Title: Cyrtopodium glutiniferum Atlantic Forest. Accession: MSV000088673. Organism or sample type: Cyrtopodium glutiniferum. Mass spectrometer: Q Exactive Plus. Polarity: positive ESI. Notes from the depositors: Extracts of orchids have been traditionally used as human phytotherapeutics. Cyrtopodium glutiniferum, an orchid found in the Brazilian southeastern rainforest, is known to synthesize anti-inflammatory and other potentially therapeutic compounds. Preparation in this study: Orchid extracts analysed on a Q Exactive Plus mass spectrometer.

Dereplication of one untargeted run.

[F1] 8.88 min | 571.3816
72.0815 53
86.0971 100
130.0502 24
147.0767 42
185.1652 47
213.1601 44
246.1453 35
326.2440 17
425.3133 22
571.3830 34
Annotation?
Ion C27H51N6O7+, likely [M+H]+ of C27H50N6O7; structure open. Estimated probability 0.99.
Annotated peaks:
- 571.3830 precursor
- 425.3133 C22H41N4O4+ (C5H10N2O3 lost)
- 326.2440 C15H30N6O2+•
- 246.1453 C10H20N3O4+
- 213.1601 C11H21N2O2+
- 185.1652 C10H21N2O+
- 147.0767 C5H11N2O3+
- 130.0502 C5H8NO3+
- 86.0971 C5H12N+
- 72.0815 C4H10N+

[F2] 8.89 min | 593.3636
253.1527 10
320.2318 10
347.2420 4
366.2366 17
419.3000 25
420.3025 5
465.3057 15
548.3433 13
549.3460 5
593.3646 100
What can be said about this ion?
Ion C27H50N6NaO7+, likely [M+Na]+ of C27H50N6O7; structure open. Estimated probability 0.99.
Annotated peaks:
- 593.3646 precursor
- 548.3433 C26H47N5NaO6+ (CH3NO lost)
- 366.2366 C14H32N5O6+
- 347.2420 C14H31N6O4+
- 320.2318 C16H31N3NaO2+

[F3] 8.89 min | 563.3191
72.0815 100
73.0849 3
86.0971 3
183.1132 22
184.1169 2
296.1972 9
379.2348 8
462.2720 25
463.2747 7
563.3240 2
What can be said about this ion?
Unassigned.

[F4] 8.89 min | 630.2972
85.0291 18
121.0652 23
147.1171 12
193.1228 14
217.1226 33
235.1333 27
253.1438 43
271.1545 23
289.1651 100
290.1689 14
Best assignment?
Ion C26H48NO16+, likely [M+NH4]+ of C26H44O16; structure open. Estimated probability 0.98.
Possible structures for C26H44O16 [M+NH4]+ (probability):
- CC(CC=CCC(C)C(CC(=O)O)OC1OC(CO)C(O)C(O)C1O)C(CC(=O)O)OC1OC(CO)C(O)C(O)C1O, p=17%
- not listed, p=83%
Annotated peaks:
- 289.1651 C14H25O6+
- 271.1545 C14H23O5+
- 253.1438 C14H21O4+
- 235.1333 C14H19O3+
- 217.1226 C14H17O2+
- 193.1228 C12H17O2+
- 147.1171 C11H15+
- 121.0652 C8H9O+
- 85.0291 C4H5O2+

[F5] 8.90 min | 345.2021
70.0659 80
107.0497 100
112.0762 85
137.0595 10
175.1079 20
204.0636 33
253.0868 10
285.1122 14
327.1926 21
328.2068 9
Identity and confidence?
Ion C16H29N2O6+, likely [M+H]+ of C16H28N2O6; structure open. Estimated probability 0.85.
Possible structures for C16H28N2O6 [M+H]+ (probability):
- CC(=O)NCCCC(NC(=O)CCCCCCCC(=O)O)C(=O)O (in silico), p=7%
- CC(=O)NC(CCCNC(=O)CCCCCCCC(=O)O)C(=O)O (in silico), p=3%
- not listed, p=90%
Annotated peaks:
- 327.1926 C16H27N2O5+ (H2O lost)
- 175.1079 C7H15N2O3+ (C9H14O3 lost)
- 137.0595 C8H9O2+
- 112.0762 C6H10NO+
- 107.0497 C7H7O+
- 70.0659 C4H8N+

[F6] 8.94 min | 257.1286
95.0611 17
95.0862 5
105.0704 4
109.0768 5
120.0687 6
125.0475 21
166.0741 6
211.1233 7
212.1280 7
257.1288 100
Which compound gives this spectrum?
Composition C15H17N2O2+; not identified further. Estimated probability 0.95.
Annotated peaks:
- 257.1288 precursor
- 211.1233 C14H15N2+ (CH2O2 lost)
- 166.0741 C8H10N2O2+•
- 125.0475 C6H7NO2+•
- 120.0687 C7H8N2+•
- 109.0768 C6H9N2+ (C9H8O2 lost)
- 105.0704 C8H9+ (C7H8N2O2 lost)
- 95.0862 C7H11+ (C8H6N2O2 lost)
- 95.0611 C5H7N2+ (C10H10O2 lost)

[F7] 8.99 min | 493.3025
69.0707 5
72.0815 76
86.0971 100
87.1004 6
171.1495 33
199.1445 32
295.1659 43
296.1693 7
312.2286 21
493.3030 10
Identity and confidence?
Ion C25H41N4O6+, likely [M+H]+ of C25H40N4O6; structure open. Estimated probability 1.00.
Possible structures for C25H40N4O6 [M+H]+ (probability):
- CCC(C)C(NC(=O)C(NC(=O)C(N)C(C)C)C(C)C)C(=O)NC(Cc1ccc(O)cc1)C(=O)O (in silico), p=13%
- CC(C)CC(NC(=O)C(NC(=O)C(N)C(C)C)C(C)C)C(=O)NC(Cc1ccc(O)cc1)C(=O)O (in silico), p=4%
- not listed, p=83%
Annotated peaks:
- 493.3030 precursor
- 312.2286 C16H30N3O3+ (C9H11NO3 lost)
- 295.1659 C15H23N2O4+ (C10H18N2O2 lost)
- 199.1445 C10H19N2O2+
- 171.1495 C9H19N2O+
- 86.0971 C5H12N+
- 72.0815 C4H10N+
- 69.0707 C5H9+

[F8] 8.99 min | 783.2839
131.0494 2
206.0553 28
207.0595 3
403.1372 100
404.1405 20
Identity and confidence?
Composition C38H48NaO16+; not identified further. Estimated probability 0.96.
Annotated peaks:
- 403.1372 C19H24NaO8+
- 206.0553 C9H11NaO4+•
